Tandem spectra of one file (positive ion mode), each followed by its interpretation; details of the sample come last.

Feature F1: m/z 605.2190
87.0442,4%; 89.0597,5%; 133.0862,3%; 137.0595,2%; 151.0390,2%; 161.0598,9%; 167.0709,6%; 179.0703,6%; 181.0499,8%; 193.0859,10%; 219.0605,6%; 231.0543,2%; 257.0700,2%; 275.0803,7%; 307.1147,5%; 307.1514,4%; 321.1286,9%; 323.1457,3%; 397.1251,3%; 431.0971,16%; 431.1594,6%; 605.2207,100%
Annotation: Likely formula C28H38O13 ([M+Na]+, ion C28H38NaO13+). Estimated probability 0.94. Elutes at 121 s.
Assigned peaks: 605.2207: C28H38NaO13+ precursor | 431.0971: C19H20NaO10+ (C9H18O3 lost) | 397.1251: C20H22NaO7+ | 323.1457: C15H24NaO6+ | 321.1286: C24H17O+ | 307.1514: C15H24NaO5+ | 307.1147: C14H20NaO6+ | 193.0859: C11H13O3+ | 181.0499: C9H9O4+ | 179.0703: C10H11O3+ | 167.0709: C9H11O3+ | 161.0598: C10H9O2+ | 151.0390: C8H7O3+ | 137.0595: C8H9O2+ | 133.0862: C6H13O3+ | 89.0597: C4H9O2+ | 87.0442: C4H7O2+
Possible structures for C28H38O13 [M+Na]+ (probability): Lyoniresinol 9'-glucoside, COc1cc(C2c3c(cc(OC)c(O)c3OC)CC(CO)C2COC2OC(CO)C(O)C(O)C2O)cc(OC)c1O, p=25% | COc1cc(C2c3c(cc(OC)c(O)c3OC)CC(CO)C2C2(OC)OC(CO)C(O)C(O)C2O)cc(OC)c1O, p=9% | Lyoniresinol 9-glucoside, COc1cc(C2c3c(cc(OC)c(O)c3OC)CC(COC3OC(CO)C(O)C(O)C3O)C2CO)cc(OC)c1O, p=4% | none of these, p=62%

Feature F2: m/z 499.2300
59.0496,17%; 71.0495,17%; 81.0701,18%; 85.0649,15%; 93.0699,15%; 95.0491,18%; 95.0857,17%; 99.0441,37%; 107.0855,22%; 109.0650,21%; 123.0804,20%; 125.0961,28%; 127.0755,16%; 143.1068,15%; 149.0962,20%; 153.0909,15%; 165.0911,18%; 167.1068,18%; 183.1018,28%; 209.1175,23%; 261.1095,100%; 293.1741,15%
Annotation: Likely formula C13H18O4 ([2M+Na]+, ion C26H36NaO8+). Another ion of the same compound would help confirm this. Estimated probability 0.93. Elutes at 182 s.
Assigned peaks: 261.1095: C13H18NaO4+ | 209.1175: C12H17O3+ | 183.1018: C10H15O3+ | 167.1068: C10H15O2+ | 165.0911: C10H13O2+ | 153.0909: C9H13O2+ | 149.0962: C10H13O+ | 143.1068: C8H15O2+ | 127.0755: C7H11O2+ | 109.0650: C7H9O+ | 107.0855: C8H11+ | 99.0441: C5H7O2+ | 95.0857: C7H11+ | 95.0491: C6H7O+ | 93.0699: C7H9+ | 85.0649: C5H9O+ | 81.0701: C6H9+ | 71.0495: C4H7O+ | 59.0496: C3H7O+

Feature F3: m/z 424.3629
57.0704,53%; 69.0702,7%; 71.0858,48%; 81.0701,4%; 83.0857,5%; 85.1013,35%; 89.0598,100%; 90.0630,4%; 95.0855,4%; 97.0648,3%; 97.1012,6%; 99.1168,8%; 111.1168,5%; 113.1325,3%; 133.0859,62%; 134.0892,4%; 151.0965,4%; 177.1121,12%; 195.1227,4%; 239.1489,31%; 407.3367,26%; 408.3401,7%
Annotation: Likely formula C22H46O6 ([M+NH4]+, ion C22H50NO6+). Estimated probability 0.91. Elutes at 265 s.
Assigned peaks: 407.3367: C22H47O6+ (NH3 lost) | 239.1489: C10H23O6+ (C12H27N lost) | 151.0965: C6H15O4+ | 111.1168: C8H15+ | 99.1168: C7H15+ | 97.1012: C7H13+ | 85.1013: C6H13+ | 83.0857: C6H11+ | 71.0858: C5H11+ | 69.0702: C5H9+ | 57.0704: C4H9+

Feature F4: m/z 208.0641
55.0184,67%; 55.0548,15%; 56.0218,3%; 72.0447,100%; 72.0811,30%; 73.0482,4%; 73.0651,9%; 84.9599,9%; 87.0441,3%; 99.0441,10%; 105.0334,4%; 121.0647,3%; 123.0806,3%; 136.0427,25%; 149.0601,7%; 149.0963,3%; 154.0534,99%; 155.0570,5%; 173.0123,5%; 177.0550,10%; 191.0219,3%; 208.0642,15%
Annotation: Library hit: 2-Acrylamido-2-methyl-1-propanesulfonic acid; C7H13NO4S; [M+H]+; C=CC(=O)NC(C)(C)CS(=O)(=O)O. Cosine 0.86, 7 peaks. Elutes at 30 s.
Assigned peaks: 208.0642: C7H14NO4S+ precursor | 154.0534: C4H12NO3S+ (*NC(C)(C)CS(=O)(=O)O) | 136.0427: C4H10NO2S+ (C3H4O2 lost) | 73.0651: C4H9O+ (C3H5NO3S lost) | 72.0811: C4H10N+ (C3H4O4S lost) | 72.0447: C3H6NO+ (C4H8O3S lost) | 55.0548: C4H7+ (C3H7NO4S lost) | 55.0184: C3H3O+ (C4H11NO3S lost)

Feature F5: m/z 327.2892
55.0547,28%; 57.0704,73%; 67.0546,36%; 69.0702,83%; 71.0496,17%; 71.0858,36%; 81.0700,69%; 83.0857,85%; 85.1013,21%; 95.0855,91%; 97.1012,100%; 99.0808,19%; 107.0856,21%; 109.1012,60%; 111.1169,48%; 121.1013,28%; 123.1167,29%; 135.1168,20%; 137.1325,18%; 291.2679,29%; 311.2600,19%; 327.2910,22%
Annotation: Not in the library, but it fragments like FA 18:1 offset by +44.0262 = +C2H4O. Formula C20H38O3, [M+H]+. The scaffold is a hypothesis. Elutes at 298 s.
Assigned peaks: 327.2910: C20H39O3+ precursor | 291.2679: C20H35O+ (2 H2O lost) | 137.1325: C10H17+ (C10H22O3 lost) | 135.1168: C10H15+ (C10H24O3 lost) | 123.1167: C9H15+ | 121.1013: C9H13+ | 111.1169: C8H15+ | 109.1012: C8H13+ | 107.0856: C8H11+ | 99.0808: C6H11O+ | 97.1012: C7H13+ | 95.0855: C7H11+ | 85.1013: C6H13+ | 83.0857: C6H11+ | 81.0700: C6H9+ | 71.0858: C5H11+ | 71.0496: C4H7O+ | 69.0702: C5H9+ | 67.0546: C5H7+ | 57.0704: C4H9+ | 55.0547: C4H7+

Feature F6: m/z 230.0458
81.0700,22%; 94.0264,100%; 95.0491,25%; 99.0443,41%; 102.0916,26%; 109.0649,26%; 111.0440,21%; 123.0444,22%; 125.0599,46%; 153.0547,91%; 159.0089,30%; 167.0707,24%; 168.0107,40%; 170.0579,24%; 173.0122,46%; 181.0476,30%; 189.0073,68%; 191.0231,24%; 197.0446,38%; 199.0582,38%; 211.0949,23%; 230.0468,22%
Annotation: Best structure, with high confidence: 2-Acrylamido-2-methyl-1-propanesulfonic acid, C=CC(=O)NC(C)(C)CS(=O)(=O)O (C7H13NO4S, [M+Na]+). Another ion of the same compound would help confirm this. Estimated probability 0.93. Elutes at 30 s.
Assigned peaks: 230.0468: C7H13NNaO4S+ precursor | 181.0476: C7H10NaO4+ (H3NS lost) | 159.0089: C4H8NaO3S+ (C3H5NO lost) | 125.0599: C7H9O2+ (H4NNaO2S lost) | 123.0444: C7H7O2+ (H6NNaO2S lost) | 111.0440: C6H7O2+ (CH6NNaO2S lost) | 109.0649: C7H9O+ (H4NNaO3S lost) | 102.0916: C5H12NO+ (C2HNaO3S lost) | 99.0443: C5H7O2+ (C2H6NNaO2S lost) | 95.0491: C6H7O+ (CH6NNaO3S lost) | 94.0264: C3H5NNaO+ (C4H8O3S lost) | 81.0700: C6H9+ (CH4NNaO4S lost)

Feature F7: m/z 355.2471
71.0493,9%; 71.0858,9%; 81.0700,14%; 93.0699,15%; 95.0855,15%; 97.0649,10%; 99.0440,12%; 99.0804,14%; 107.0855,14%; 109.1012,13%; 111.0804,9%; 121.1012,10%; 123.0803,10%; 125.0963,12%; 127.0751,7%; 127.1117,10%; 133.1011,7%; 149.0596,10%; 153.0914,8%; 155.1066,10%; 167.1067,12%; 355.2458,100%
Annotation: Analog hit: Sterebin A | CC(=O)C=CC1C(C)(O)C(O)C(O)C2C(C)(C)CCCC21C | [M+H]+ | delta +44.0262 | +C2H4O. That gives C20H34O5 ([M+H]+). The formula is firmer than the structure. Elutes at 205 s.
Assigned peaks: 355.2458: C20H35O5+ precursor | 167.1067: C10H15O2+ (C10H20O3 lost) | 155.1066: C9H15O2+ | 153.0914: C9H13O2+ | 133.1011: C10H13+ | 127.1117: C8H15O+ | 127.0751: C7H11O2+ | 121.1012: C9H13+ | 111.0804: C7H11O+ | 109.1012: C8H13+ | 107.0855: C8H11+ | 99.0804: C6H11O+ | 99.0440: C5H7O2+ | 97.0649: C6H9O+ | 95.0855: C7H11+ | 93.0699: C7H9+ | 81.0700: C6H9+ | 71.0858: C5H11+ | 71.0493: C4H7O+

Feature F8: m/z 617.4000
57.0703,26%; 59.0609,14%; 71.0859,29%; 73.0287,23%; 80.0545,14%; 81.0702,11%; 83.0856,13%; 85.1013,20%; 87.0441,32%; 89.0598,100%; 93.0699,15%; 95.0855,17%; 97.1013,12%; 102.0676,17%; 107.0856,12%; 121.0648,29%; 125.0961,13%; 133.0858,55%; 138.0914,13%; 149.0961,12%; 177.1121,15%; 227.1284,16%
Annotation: The ion is C31H57N2O10+. Another ion of the same compound would help confirm this. Estimated probability 0.92. Elutes at 262 s.
Assigned peaks: 227.1284: C12H19O4+ | 177.1121: C8H17O4+ | 149.0961: C10H13O+ | 138.0914: C8H12NO+ | 133.0858: C6H13O3+ | 121.0648: C8H9O+ | 107.0856: C8H11+ | 97.1013: C7H13+ | 95.0855: C7H11+ | 93.0699: C7H9+ | 89.0598: C4H9O2+ | 87.0441: C4H7O2+ | 85.1013: C6H13+ | 83.0856: C6H11+ | 81.0702: C6H9+ | 73.0287: C3H5O2+ | 71.0859: C5H11+ | 59.0609: C2H7N2+ | 57.0703: C4H9+

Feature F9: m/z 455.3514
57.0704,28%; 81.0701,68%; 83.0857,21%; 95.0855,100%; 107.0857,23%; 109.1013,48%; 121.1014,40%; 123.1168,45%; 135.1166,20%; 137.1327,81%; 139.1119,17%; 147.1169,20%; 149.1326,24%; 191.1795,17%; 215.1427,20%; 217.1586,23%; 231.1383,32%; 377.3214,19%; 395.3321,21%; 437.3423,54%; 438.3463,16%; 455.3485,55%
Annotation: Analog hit: Alpha-Boswellic acid | CC1(C)CCC2(C)CCC3(C)C(=CCC4C5(C)CCC(O)C(C)(C(=O)O)C5CCC43C)C2C1 | [M+H]+ | delta -2.0157 | -H2. Likely C30H46O3, observed as [M+H]+. The formula is firmer than the structure. Elutes at 327 s.
Assigned peaks: 455.3485: C30H47O3+ precursor | 437.3423: C30H45O2+ (H2O lost) | 231.1383: C15H19O2+ | 191.1795: C14H23+ | 149.1326: C11H17+ | 147.1169: C11H15+ | 137.1327: C10H17+ | 135.1166: C10H15+ | 123.1168: C9H15+ | 121.1014: C9H13+ | 109.1013: C8H13+ | 107.0857: C8H11+ | 95.0855: C7H11+ | 83.0857: C6H11+ | 81.0701: C6H9+ | 57.0704: C4H9+

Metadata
Source: Homo sapiens
MS platform: Q Exactive
Method: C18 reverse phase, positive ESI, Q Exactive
Material: arm skin swab
Time: day 3
Extract: ethanol-water (9:1)
Keywords: SEED, untargeted metabolomics, fecal
Repository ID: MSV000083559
